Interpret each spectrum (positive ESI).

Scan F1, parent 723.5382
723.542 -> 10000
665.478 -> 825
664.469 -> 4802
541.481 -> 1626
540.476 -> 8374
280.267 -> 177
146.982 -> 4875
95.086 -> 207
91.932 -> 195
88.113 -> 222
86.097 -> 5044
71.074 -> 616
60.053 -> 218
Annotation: [M+Na]+ of SM 34:2;O2, C39H77N2O6P. Estimated probability 0.97. It comes off at 10.7 min.
Fragment ions: 86.097 C5H12N+; 664.469 C36H68NNaO6P+ (loss of C3H9N); 723.542 C39H77N2NaO6P+ (precursor)

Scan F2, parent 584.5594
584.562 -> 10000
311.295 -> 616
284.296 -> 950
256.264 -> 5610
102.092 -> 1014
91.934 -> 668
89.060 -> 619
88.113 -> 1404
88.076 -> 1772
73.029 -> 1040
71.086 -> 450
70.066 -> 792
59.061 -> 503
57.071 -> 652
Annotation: Ion formula probably C36H74NO4+. Estimated probability 0.82. It comes off at 12.2 min.
Fragment ions: 57.071 C4H9+; 71.086 C5H11+; 73.029 C3H5O2+; 256.264 C16H34NO+; 284.296 C18H38NO+; 311.295 C20H39O2+; 584.562 C36H74NO4+ (precursor)

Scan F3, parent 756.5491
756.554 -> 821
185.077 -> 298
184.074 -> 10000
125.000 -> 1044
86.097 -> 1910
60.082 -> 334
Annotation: [M+H]+ of PC 34:3, C42H78NO8P. Estimated probability 0.98. It comes off at 12.4 min.
Fragment ions: 86.097 C5H12N+; 125.000 C2H6O4P+; 184.074 C5H15NO4P+; 756.554 C42H79NO8P+ (precursor)

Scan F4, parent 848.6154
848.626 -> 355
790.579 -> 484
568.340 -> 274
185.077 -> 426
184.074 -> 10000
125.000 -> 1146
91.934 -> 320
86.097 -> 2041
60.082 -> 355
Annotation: Composition C49H87NO8P+; not identified further. Likely class: Glycerophospholipids. Estimated probability 0.99. It comes off at 12.5 min.
Fragment ions: 86.097 C5H12N+; 125.000 C2H6O4P+; 184.074 C5H15NO4P+; 790.579 C46H81NO7P+ (loss of C3H6O); 848.626 C49H87NO8P+ (precursor)

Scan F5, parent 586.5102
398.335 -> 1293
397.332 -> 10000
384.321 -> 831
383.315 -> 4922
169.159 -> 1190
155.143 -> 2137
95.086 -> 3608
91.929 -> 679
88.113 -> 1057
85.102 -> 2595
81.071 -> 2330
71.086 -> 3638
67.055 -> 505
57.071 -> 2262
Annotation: Likely formula C34H64O6 ([M+NH4]+, ion C34H68NO6+). Likely class: Glycerolipids. Estimated probability 0.99. It comes off at 13.3 min.
Fragment ions: 57.071 C4H9+; 67.055 C5H7+; 71.086 C5H11+; 81.071 C6H9+; 85.102 C6H13+; 95.086 C7H11+; 155.143 C10H19O+; 169.159 C11H21O+; 383.315 C23H43O4+; 397.332 C24H45O4+

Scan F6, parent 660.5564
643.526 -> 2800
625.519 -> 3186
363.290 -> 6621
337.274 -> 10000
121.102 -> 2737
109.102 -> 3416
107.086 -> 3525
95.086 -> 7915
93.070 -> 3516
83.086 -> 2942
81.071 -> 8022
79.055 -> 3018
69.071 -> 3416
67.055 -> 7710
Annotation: Lipid: DG 18:2_20:3 (C41H70O5, [M+NH4]+). Double-bond positions are not determined. It comes off at 13.3 min.
Fragment ions: 67.055 C5H7+; 69.071 C5H9+; 79.055 C6H7+; 81.071 C6H9+; 83.086 C6H11+; 93.070 C7H9+; 95.086 C7H11+; 107.086 C8H11+; 109.102 C8H13+; 121.102 C9H13+; 337.274 C21H37O3+; 363.290 C23H39O3+; 625.519 C41H69O4+ (loss of H2O + NH3)

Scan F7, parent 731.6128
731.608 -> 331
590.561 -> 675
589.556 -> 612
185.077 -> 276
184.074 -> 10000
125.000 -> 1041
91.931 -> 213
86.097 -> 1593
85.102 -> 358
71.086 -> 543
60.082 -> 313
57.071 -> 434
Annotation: Composition C41H84N2O6P+; not identified further. Estimated probability 1.00. It comes off at 13.7 min.
Fragment ions: 57.071 C4H9+; 71.086 C5H11+; 86.097 C5H12N+; 125.000 C2H6O4P+; 184.074 C5H15NO4P+; 731.608 C41H84N2O6P+ (precursor)

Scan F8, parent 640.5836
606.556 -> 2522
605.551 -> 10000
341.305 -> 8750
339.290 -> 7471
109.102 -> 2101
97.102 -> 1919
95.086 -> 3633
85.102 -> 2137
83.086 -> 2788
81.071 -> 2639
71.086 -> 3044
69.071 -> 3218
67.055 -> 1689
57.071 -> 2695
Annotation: Likely formula C39H74O5 ([M+NH4]+, ion C39H78NO5+). Likely class: Glycerolipids. Estimated probability 0.96. It comes off at 14.5 min.
Fragment ions: 57.071 C4H9+; 67.055 C5H7+; 69.071 C5H9+; 71.086 C5H11+; 81.071 C6H9+; 83.086 C6H11+; 85.102 C6H13+; 95.086 C7H11+; 97.102 C7H13+; 109.102 C8H13+; 339.290 C21H39O3+; 341.305 C21H41O3+; 605.551 C39H73O4+ (loss of H2O + NH3)

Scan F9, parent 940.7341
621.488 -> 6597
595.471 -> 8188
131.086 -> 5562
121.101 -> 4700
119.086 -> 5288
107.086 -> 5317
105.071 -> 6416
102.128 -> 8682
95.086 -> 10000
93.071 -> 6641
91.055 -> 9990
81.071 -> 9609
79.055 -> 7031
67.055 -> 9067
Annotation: Precursor ion composition C61H98NO6+; no structure assigned. It comes off at 15.1 min.
Fragment ions: 67.055 C5H7+; 79.055 C6H7+; 81.071 C6H9+; 91.055 C7H7+; 93.071 C7H9+; 95.086 C7H11+; 102.128 C6H16N+; 105.071 C8H9+; 107.086 C8H11+; 119.086 C9H11+; 121.101 C9H13+; 131.086 C10H11+; 595.471 C39H63O4+; 621.488 C41H65O4+

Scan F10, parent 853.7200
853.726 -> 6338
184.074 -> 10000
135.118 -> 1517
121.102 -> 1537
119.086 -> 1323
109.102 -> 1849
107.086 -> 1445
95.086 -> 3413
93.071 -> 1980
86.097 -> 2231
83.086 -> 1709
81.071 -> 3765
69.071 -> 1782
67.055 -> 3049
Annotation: Level 4: C50H98N2O6P+. It comes off at 15.9 min.
Fragment ions: 67.055 C5H7+; 69.071 C5H9+; 81.071 C6H9+; 83.086 C6H11+; 86.097 C5H12N+; 93.071 C7H9+; 95.086 C7H11+; 107.086 C8H11+; 109.102 C8H13+; 119.086 C9H11+; 121.102 C9H13+; 135.118 C10H15+; 184.074 C5H15NO4P+; 853.726 C50H98N2O6P+ (precursor)

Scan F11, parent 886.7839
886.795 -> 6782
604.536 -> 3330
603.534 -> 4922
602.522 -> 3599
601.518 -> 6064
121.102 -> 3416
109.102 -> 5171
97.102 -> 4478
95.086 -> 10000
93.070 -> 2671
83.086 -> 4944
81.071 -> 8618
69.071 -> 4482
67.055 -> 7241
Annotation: Composition C54H105NNaO6+; not identified further. Another ion of the same compound would help confirm this. Estimated probability 0.95. It comes off at 16.8 min.
Fragment ions: 67.055 C5H7+; 69.071 C5H9+; 81.071 C6H9+; 83.086 C6H11+; 93.070 C7H9+; 95.086 C7H11+; 97.102 C7H13+; 109.102 C8H13+; 121.102 C9H13+; 601.518 C37H70NaO4+; 604.536 C38H70NO4+; 886.795 C54H105NNaO6+ (precursor)

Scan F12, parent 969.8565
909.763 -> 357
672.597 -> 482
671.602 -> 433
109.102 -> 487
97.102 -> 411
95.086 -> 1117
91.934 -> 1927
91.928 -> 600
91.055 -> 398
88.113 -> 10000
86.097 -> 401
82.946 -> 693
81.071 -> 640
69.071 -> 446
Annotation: Composition C61H113N2O6+; not identified further. Another ion of the same compound would help confirm this. Estimated probability 0.97. It comes off at 16.8 min.
Fragment ions: 69.071 C5H9+; 81.071 C6H9+; 86.097 C5H12N+; 88.113 C5H14N+; 95.086 C7H11+; 97.102 C7H13+; 109.102 C8H13+; 671.602 C44H79O4+; 672.597 C43H78NO4+

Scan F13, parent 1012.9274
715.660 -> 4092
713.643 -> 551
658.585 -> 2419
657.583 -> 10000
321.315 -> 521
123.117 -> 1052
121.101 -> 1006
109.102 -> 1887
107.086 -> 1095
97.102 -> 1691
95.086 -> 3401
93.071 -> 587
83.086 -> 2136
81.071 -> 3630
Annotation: Composition C65H122NO6+; not identified further. Likely class: Glycerolipids. Estimated probability 1.00. It comes off at 17.6 min.
Fragment ions: 81.071 C6H9+; 83.086 C6H11+; 93.071 C7H9+; 95.086 C7H11+; 97.102 C7H13+; 107.086 C8H11+; 109.102 C8H13+; 121.101 C9H13+; 123.117 C9H15+; 321.315 C22H41O+; 657.583 C43H77O4+; 713.643 C47H85O4+; 715.660 C47H87O4+

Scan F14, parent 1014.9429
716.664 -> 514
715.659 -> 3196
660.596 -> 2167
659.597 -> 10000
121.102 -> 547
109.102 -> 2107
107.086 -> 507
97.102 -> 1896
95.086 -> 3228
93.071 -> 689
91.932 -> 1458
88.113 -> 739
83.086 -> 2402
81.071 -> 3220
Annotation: Composition C65H124NO6+; not identified further. Likely class: Glycerolipids. Estimated probability 0.99. It comes off at 17.8 min.
Fragment ions: 81.071 C6H9+; 83.086 C6H11+; 93.071 C7H9+; 95.086 C7H11+; 97.102 C7H13+; 107.086 C8H11+; 109.102 C8H13+; 121.102 C9H13+; 659.597 C43H79O4+; 660.596 C42H78NO4+; 715.659 C47H87O4+

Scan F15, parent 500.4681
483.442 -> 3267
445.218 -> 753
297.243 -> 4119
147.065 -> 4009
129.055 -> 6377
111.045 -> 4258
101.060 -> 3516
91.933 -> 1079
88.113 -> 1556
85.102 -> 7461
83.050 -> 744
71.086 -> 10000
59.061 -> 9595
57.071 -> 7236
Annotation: Likely formula C30H58O4 ([M+NH4]+, ion C30H62NO4+). Estimated probability 0.92. It comes off at 18.1 min.
Fragment ions: 57.071 C4H9+; 71.086 C5H11+; 83.050 C5H7O+; 85.102 C6H13+; 101.060 C5H9O2+; 111.045 C6H7O2+; 129.055 C6H9O3+; 147.065 C6H11O4+; 483.442 C30H59O4+ (loss of NH3)
Structure candidates for C30H58O4 [M+NH4]+, most likely first: bis(10-methylundecyl) hexanedioate, CC(C)CCCCCCCCCOC(=O)CCCCC(=O)OCCCCCCCCCC(C)C (0.16); didodecyl hexanedioate, CCCCCCCCCCCCOC(=O)CCCCC(=O)OCCCCCCCCCCCC (0.10); bis(2-butyloctyl) hexanedioate, CCCCCCC(CCCC)COC(=O)CCCCC(=O)OCC(CCCC)CCCCCC (0.04); bis(2-ethyldecyl) hexanedioate, CCCCCCCCC(CC)COC(=O)CCCCC(=O)OCC(CC)CCCCCCCC (0.03); something else (0.67)

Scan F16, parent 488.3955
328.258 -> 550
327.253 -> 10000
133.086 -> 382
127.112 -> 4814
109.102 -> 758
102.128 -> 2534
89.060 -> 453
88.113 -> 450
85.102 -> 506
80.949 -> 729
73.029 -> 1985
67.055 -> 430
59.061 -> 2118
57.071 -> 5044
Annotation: Composition C27H54NO6+; not identified further. Likely class: Glycerolipids. Estimated probability 1.00. It comes off at 18.4 min.
Fragment ions: 57.071 C4H9+; 67.055 C5H7+; 73.029 C3H5O2+; 85.102 C6H13+; 109.102 C8H13+; 127.112 C8H15O+; 327.253 C19H35O4+

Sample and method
Organism or sample type: Homo sapiens
Acquired on: Q-Exactive
Study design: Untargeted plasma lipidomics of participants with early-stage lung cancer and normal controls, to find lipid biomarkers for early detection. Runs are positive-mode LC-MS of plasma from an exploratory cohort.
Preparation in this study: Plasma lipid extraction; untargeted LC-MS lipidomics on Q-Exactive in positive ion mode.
Method: positive mode LC-MS, Q-Exactive
Clinical group: early-stage lung cancer
Material: plasma
Project: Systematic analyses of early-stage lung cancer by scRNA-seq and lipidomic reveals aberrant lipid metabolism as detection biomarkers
